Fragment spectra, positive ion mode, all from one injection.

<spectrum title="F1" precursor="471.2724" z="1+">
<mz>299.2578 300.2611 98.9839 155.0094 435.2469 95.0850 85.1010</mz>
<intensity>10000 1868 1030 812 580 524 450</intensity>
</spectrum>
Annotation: [M+H]+ of LPG 15:0, C21H43O9P. Observed at 649 s.
Annotated peaks: m/z 85.1010 C6H13+; m/z 95.0850 C7H11+; m/z 98.9839 H4O4P+; m/z 299.2578 C18H35O3+

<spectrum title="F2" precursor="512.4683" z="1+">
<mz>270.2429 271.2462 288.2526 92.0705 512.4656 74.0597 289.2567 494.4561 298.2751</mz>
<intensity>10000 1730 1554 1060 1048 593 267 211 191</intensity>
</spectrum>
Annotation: Ion formula probably C31H62NO4+. Observed at 1171 s.
Annotated peaks: m/z 74.0597 C3H8NO+; m/z 92.0705 C3H10NO2+; m/z 270.2429 C16H32NO2+; m/z 288.2526 C16H34NO3+; m/z 512.4656 C31H62NO4+ (precursor)

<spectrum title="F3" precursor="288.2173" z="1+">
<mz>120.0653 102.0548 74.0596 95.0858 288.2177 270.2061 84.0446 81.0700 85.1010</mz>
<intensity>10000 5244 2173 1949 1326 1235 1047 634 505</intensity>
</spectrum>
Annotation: Ion formula C15H30NO4+; adduct and structure open. Observed at 562 s.
Annotated peaks: m/z 74.0596 C3H8NO+; m/z 81.0700 C6H9+; m/z 84.0446 C4H6NO+; m/z 85.1010 C6H13+; m/z 95.0858 C7H11+; m/z 102.0548 C4H8NO2+; m/z 120.0653 C4H10NO3+; m/z 270.2061 C15H28NO3+; m/z 288.2177 C15H30NO4+ (precursor)

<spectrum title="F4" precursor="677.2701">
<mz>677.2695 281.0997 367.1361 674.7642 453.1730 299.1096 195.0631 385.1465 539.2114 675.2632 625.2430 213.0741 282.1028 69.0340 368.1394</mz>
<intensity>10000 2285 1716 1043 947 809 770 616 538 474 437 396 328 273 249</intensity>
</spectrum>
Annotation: Unknown. Observed at 786 s.

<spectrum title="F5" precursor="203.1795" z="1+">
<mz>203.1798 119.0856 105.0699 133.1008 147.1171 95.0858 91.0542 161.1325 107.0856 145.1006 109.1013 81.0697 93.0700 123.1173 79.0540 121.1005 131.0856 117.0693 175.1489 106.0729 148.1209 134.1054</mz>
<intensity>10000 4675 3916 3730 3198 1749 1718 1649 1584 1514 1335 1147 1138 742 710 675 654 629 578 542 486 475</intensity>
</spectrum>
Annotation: Ion formula C15H23+; adduct and structure open. Observed at 575 s.
Annotated peaks: m/z 79.0540 C6H7+; m/z 81.0697 C6H9+; m/z 91.0542 C7H7+; m/z 93.0700 C7H9+; m/z 95.0858 C7H11+; m/z 105.0699 C8H9+; m/z 107.0856 C8H11+; m/z 109.1013 C8H13+; m/z 117.0693 C9H9+; m/z 119.0856 C9H11+; m/z 121.1005 C9H13+; m/z 123.1173 C9H15+; m/z 131.0856 C10H11+; m/z 133.1008 C10H13+; m/z 145.1006 C11H13+; m/z 147.1171 C11H15+; m/z 161.1325 C12H17+; m/z 175.1489 C13H19+; m/z 203.1798 C15H23+ (precursor)

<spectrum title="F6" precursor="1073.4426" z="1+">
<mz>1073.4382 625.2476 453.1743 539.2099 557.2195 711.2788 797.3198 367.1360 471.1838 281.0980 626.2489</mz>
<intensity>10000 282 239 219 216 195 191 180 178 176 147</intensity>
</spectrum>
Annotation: C48H74NaO25+; most likely C48H74O25 as [M+Na]+. No structure assigned. Observed at 715 s.
Annotated peaks: m/z 367.1360 C16H24NaO8+; m/z 471.1838 C20H32NaO11+; m/z 797.3198 C36H54NaO18+; m/z 1073.4382 C48H74NaO25+ (precursor)
Structure candidates for C48H74O25 [M+Na]+, most likely first: CC(O)CC(=O)OC(C)CC(=O)OC(C)CC(=O)OC(C)CC(=O)OC(C)CC(=O)OC(C)CC(=O)OC(C)CC(=O)OC(C)CC(=O)OC(C)CC(=O)OC(C)CC(=O)OC(C)CC(=O)OC(C)CC(=O)O (in silico), p=21%; something else, p=79%

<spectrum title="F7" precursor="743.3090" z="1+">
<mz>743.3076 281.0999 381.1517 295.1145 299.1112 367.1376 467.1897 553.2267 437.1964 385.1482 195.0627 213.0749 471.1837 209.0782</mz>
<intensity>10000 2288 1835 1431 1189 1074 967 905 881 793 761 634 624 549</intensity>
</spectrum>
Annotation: C33H52NaO17+; most likely C33H52O17 as [M+Na]+. No structure assigned. Class: Carboxylic acids and derivatives. Observed at 617 s.
Annotated peaks: m/z 195.0627 C8H12NaO4+; m/z 209.0782 C9H14NaO4+; m/z 213.0749 C10H13O5+; m/z 281.0999 C12H18NaO6+; m/z 295.1145 C13H20NaO6+; m/z 381.1517 C17H26NaO8+; m/z 467.1897 C21H32NaO10+; m/z 471.1837 C20H32NaO11+; m/z 743.3076 C33H52NaO17+ (precursor)
Structure candidates for C33H52O17 [M+Na]+, most likely first: COC(=O)CC(C)OC(=O)CC(C)OC(=O)CC(C)OC(=O)CC(C)OC(=O)CC(C)OC(=O)CC(C)OC(=O)CC(C)OC(=O)CC(C)O (in silico), p=16%; something else, p=84%

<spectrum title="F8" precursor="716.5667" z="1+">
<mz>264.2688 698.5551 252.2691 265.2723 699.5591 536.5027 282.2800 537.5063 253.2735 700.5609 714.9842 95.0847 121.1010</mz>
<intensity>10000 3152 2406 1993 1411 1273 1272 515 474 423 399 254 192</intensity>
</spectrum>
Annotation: [M+H]+ of C40H77NO9. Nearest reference: HexCer 34:1;O3; the fit is partial. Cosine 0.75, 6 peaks. Observed at 1124 s.
Annotated peaks: m/z 252.2691 C17H34N+; m/z 264.2688 C18H34N+; m/z 282.2800 C18H36NO+; m/z 536.5027 C34H66NO3+

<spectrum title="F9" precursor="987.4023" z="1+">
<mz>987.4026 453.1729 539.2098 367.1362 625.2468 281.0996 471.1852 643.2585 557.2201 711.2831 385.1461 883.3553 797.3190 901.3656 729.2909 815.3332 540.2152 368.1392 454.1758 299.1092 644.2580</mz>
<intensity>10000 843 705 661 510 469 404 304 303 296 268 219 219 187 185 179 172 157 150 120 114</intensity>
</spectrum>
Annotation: C44H68NaO23+; most likely C44H68O23 as [M+Na]+. No structure assigned. Observed at 689 s.
Annotated peaks: m/z 281.0996 C12H18NaO6+; m/z 299.1092 C12H20NaO7+; m/z 367.1362 C16H24NaO8+; m/z 385.1461 C16H26NaO9+; m/z 453.1729 C20H30NaO10+; m/z 557.2201 C24H38NaO13+; m/z 625.2468 C28H42NaO14+; m/z 711.2831 C32H48NaO16+; m/z 797.3190 C36H54NaO18+; m/z 883.3553 C40H60NaO20+; m/z 901.3656 C40H62NaO21+; m/z 987.4026 C44H68NaO23+ (precursor)
Structure candidates for C44H68O23 [M+Na]+, most likely first: CC(O)CC(=O)OC(C)CC(=O)OC(C)CC(=O)OC(C)CC(=O)OC(C)CC(=O)OC(C)CC(=O)OC(C)CC(=O)OC(C)CC(=O)OC(C)CC(=O)OC(C)CC(=O)OC(C)CC(=O)O (in silico), p=20%; something else, p=80%

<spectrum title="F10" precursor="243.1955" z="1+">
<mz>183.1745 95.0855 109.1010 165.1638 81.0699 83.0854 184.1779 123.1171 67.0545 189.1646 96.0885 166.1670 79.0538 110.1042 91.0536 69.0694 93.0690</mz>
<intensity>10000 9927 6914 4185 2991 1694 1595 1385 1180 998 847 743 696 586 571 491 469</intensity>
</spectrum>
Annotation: Ion formula C14H27O3+; adduct and structure open. Observed at 689 s.
Annotated peaks: m/z 67.0545 C5H7+; m/z 69.0694 C5H9+; m/z 79.0538 C6H7+; m/z 81.0699 C6H9+; m/z 83.0854 C6H11+; m/z 91.0536 C7H7+; m/z 93.0690 C7H9+; m/z 95.0855 C7H11+; m/z 109.1010 C8H13+; m/z 123.1171 C9H15+; m/z 165.1638 C12H21+; m/z 183.1745 C12H23O+; m/z 189.1646 C14H21+
Structure candidates for C14H26O3 [M+H]+, most likely first: [(Z)-12-hydroxydodec-9-enyl] acetate, CC(=O)OCCCCCCCCC=CCCO, p=15%; something else, p=85%

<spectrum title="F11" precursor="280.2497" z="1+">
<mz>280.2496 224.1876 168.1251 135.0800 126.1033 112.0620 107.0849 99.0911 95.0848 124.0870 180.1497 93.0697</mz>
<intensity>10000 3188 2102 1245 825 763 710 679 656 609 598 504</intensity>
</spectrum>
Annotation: C15H30N5+; most likely C15H29N5 as [M+H]+. No structure assigned. Class: Organonitrogen compounds. Observed at 615 s.
Annotated peaks: m/z 93.0697 C7H9+; m/z 95.0848 C7H11+; m/z 99.0911 C5H11N2+; m/z 107.0849 C8H11+; m/z 124.0870 C6H10N3+; m/z 126.1033 C6H12N3+; m/z 135.0800 C7H9N3+•; m/z 168.1251 C7H14N5+; m/z 180.1497 C10H18N3+; m/z 224.1876 C11H22N5+; m/z 280.2496 C15H30N5+ (precursor)

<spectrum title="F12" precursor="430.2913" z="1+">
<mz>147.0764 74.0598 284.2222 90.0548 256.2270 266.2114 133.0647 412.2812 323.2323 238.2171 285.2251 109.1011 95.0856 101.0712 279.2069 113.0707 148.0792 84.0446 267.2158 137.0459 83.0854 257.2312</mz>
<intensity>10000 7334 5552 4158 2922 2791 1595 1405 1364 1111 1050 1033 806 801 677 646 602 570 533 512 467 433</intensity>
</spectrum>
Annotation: C21H40N3O6+; most likely C21H39N3O6 as [M+H]+. No structure assigned. Observed at 584 s.
Annotated peaks: m/z 74.0598 C3H8NO+; m/z 83.0854 C6H11+; m/z 84.0446 C4H6NO+; m/z 90.0548 C3H8NO2+; m/z 95.0856 C7H11+; m/z 101.0712 C4H9N2O+; m/z 109.1011 C8H13+; m/z 113.0707 C5H9N2O+; m/z 133.0647 C9H9O+; m/z 147.0764 C5H11N2O3+; m/z 238.2171 C15H28NO+; m/z 256.2270 C15H30NO2+; m/z 266.2114 C16H28NO2+; m/z 279.2069 C16H27N2O2+; m/z 284.2222 C16H30NO3+; m/z 323.2323 C18H31N2O3+; m/z 412.2812 C21H38N3O5+
Structure candidates for C21H39N3O6 [M+H]+, most likely first: CCCCCCCCCCCC(=O)NC(C(=O)NCC(=O)NC(C)C(=O)O)C(C)O (in silico), p=16%; something else, p=84%

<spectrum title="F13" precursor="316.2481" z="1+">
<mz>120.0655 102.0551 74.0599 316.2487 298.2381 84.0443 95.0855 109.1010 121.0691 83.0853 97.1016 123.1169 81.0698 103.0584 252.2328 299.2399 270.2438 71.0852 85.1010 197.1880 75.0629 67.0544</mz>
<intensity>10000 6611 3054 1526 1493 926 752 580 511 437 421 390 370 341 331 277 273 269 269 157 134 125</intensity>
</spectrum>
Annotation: Ion formula C17H34NO4+; adduct and structure open. Class: Carboxylic acids and derivatives. Observed at 658 s.
Annotated peaks: m/z 74.0599 C3H8NO+; m/z 83.0853 C6H11+; m/z 84.0443 C4H6NO+; m/z 95.0855 C7H11+; m/z 97.1016 C7H13+; m/z 102.0551 C4H8NO2+; m/z 109.1010 C8H13+; m/z 120.0655 C4H10NO3+; m/z 298.2381 C17H32NO3+; m/z 316.2487 C17H34NO4+ (precursor)

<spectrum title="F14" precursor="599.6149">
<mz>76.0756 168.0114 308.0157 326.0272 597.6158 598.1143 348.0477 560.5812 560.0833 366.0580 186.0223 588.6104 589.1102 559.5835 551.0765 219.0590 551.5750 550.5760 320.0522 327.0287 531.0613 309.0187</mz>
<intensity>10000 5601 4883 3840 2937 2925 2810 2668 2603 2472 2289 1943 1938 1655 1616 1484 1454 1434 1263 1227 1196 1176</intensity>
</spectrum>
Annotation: Unknown. Observed at 557 s.

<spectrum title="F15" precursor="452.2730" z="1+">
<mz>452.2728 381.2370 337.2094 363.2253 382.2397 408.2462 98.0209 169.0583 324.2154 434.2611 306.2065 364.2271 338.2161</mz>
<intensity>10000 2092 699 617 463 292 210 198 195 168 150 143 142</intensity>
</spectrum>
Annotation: C21H39N3NaO6+; most likely C21H39N3O6 as [M+Na]+. No structure assigned. Observed at 586 s.
Annotated peaks: m/z 98.0209 C2H5NNaO2+; m/z 169.0583 C5H10N2NaO3+; m/z 306.2065 C18H28NO3+; m/z 324.2154 C16H31NNaO4+; m/z 337.2094 C16H30N2NaO4+; m/z 363.2253 C18H32N2NaO4+; m/z 381.2370 C18H34N2NaO5+; m/z 408.2462 C19H35N3NaO5+; m/z 452.2728 C21H39N3NaO6+ (precursor)

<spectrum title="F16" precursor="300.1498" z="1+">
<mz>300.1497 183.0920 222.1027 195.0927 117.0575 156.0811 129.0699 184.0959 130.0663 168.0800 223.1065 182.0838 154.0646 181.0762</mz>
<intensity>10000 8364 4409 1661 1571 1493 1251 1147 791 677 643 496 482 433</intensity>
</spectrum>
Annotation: C20H18N3+; most likely C20H17N3 as [M+H]+. No structure assigned. Class: Indoles and derivatives. Observed at 601 s.
Annotated peaks: m/z 117.0575 C8H7N+•; m/z 129.0699 C10H9+; m/z 154.0646 C11H8N+; m/z 156.0811 C11H10N+; m/z 168.0800 C12H10N+; m/z 181.0762 C12H9N2+; m/z 183.0920 C12H11N2+; m/z 222.1027 C14H12N3+; m/z 300.1497 C20H18N3+ (precursor)
Structure candidates for C20H17N3 [M+H]+, most likely first: c1ccc(Cc2cnc(Cc3c[nH]c4ccccc34)cn2)cc1 (in silico), p=22%; something else, p=78%

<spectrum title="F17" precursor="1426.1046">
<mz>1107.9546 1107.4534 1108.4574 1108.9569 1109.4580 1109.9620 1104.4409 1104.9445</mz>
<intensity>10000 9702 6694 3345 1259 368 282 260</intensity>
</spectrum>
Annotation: Unknown. Observed at 939 s.

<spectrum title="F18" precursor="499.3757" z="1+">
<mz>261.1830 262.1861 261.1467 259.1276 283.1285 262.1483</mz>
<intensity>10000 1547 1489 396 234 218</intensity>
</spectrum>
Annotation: Ion formula C30H52NaO4+; adduct and structure open. Observed at 577 s.
Annotated peaks: m/z 261.1467 C14H22NaO3+; m/z 261.1830 C15H26NaO2+

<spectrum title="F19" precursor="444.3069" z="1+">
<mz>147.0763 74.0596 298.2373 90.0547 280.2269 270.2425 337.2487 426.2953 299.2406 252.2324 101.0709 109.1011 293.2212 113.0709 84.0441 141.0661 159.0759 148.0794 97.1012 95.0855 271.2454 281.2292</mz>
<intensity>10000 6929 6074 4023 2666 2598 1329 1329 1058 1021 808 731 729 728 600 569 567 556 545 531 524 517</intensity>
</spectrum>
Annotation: Ion formula C22H42N3O6+; adduct and structure open. Observed at 622 s.
Annotated peaks: m/z 74.0596 C3H8NO+; m/z 84.0441 C4H6NO+; m/z 90.0547 C3H8NO2+; m/z 95.0855 C7H11+; m/z 97.1012 C7H13+; m/z 101.0709 C4H9N2O+; m/z 109.1011 C8H13+; m/z 113.0709 C5H9N2O+; m/z 141.0661 C6H9N2O2+; m/z 147.0763 C5H11N2O3+; m/z 159.0759 C6H11N2O3+; m/z 252.2324 C16H30NO+; m/z 270.2425 C16H32NO2+; m/z 280.2269 C17H30NO2+; m/z 298.2373 C17H32NO3+; m/z 337.2487 C19H33N2O3+; m/z 426.2953 C22H40N3O5+

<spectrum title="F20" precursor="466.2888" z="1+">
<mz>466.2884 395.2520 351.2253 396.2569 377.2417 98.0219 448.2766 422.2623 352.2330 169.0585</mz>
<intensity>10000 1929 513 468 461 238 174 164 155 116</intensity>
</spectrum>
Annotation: C22H41N3NaO6+; most likely C22H41N3O6 as [M+Na]+. No structure assigned. Observed at 622 s.
Annotated peaks: m/z 98.0219 C2H5NNaO2+; m/z 169.0585 C5H10N2NaO3+; m/z 351.2253 C17H32N2NaO4+; m/z 377.2417 C19H34N2NaO4+; m/z 395.2520 C19H36N2NaO5+; m/z 422.2623 C20H37N3NaO5+; m/z 466.2884 C22H41N3NaO6+ (precursor)

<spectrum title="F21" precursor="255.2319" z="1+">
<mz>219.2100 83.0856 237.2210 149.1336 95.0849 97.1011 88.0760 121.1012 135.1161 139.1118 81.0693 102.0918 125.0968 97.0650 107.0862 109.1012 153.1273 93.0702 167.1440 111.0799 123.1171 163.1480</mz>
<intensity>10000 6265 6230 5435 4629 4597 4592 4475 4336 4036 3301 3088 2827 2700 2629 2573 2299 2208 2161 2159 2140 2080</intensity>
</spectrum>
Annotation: Ion formula C16H31O2+; adduct and structure open. Observed at 872 s.
Annotated peaks: m/z 81.0693 C6H9+; m/z 83.0856 C6H11+; m/z 93.0702 C7H9+; m/z 95.0849 C7H11+; m/z 97.0650 C6H9O+; m/z 97.1011 C7H13+; m/z 107.0862 C8H11+; m/z 109.1012 C8H13+; m/z 111.0799 C7H11O+; m/z 121.1012 C9H13+; m/z 123.1171 C9H15+; m/z 125.0968 C8H13O+; m/z 135.1161 C10H15+; m/z 139.1118 C9H15O+; m/z 153.1273 C10H17O+; m/z 167.1440 C11H19O+; m/z 219.2100 C16H27+; m/z 237.2210 C16H29O+

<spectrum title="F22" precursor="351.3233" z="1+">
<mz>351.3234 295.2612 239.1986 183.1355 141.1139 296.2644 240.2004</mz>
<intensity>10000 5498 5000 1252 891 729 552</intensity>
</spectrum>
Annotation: C19H39N6+; most likely C19H38N6 as [M+H]+. No structure assigned. Observed at 753 s.
Annotated peaks: m/z 141.1139 C6H13N4+; m/z 183.1355 C7H15N6+; m/z 239.1986 C11H23N6+; m/z 295.2612 C15H31N6+; m/z 351.3234 C19H39N6+ (precursor)
Structure candidates for C19H38N6 [M+H]+, most likely first: CC(C)(C)Nc1nc(NC(C)(C)C)nc(N(C(C)(C)C)C(C)(C)C)n1 (in silico), p=10%; 2-N,2-N,4-N,6-N-tetrabutyl-1,3,5-triazine-2,4,6-triamine, CCCCNc1nc(NCCCC)nc(N(CCCC)CCCC)n1, p=8%; CCCCN(CCCC)c1nc(NC(C)(C)C)nc(NC(C)(C)C)n1 (in silico), p=6%; 4-N,6-N-dibutyl-2-N-octyl-1,3,5-triazine-2,4,6-triamine, CCCCCCCCNc1nc(NCCCC)nc(NCCCC)n1, p=6%; 2-N,2-N,4-N,4-N-tetrabutyl-1,3,5-triazine-2,4,6-triamine, CCCCN(CCCC)c1nc(N)nc(N(CCCC)CCCC)n1, p=5%; something else, p=65%

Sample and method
Species: Burkholderia cenocepacia
MS platform: impact II
Medium: synthetic CF sputum medium (SCFM2)
Genotype: wild type
Strain: K56-2
Method: positive mode, impact II
Title: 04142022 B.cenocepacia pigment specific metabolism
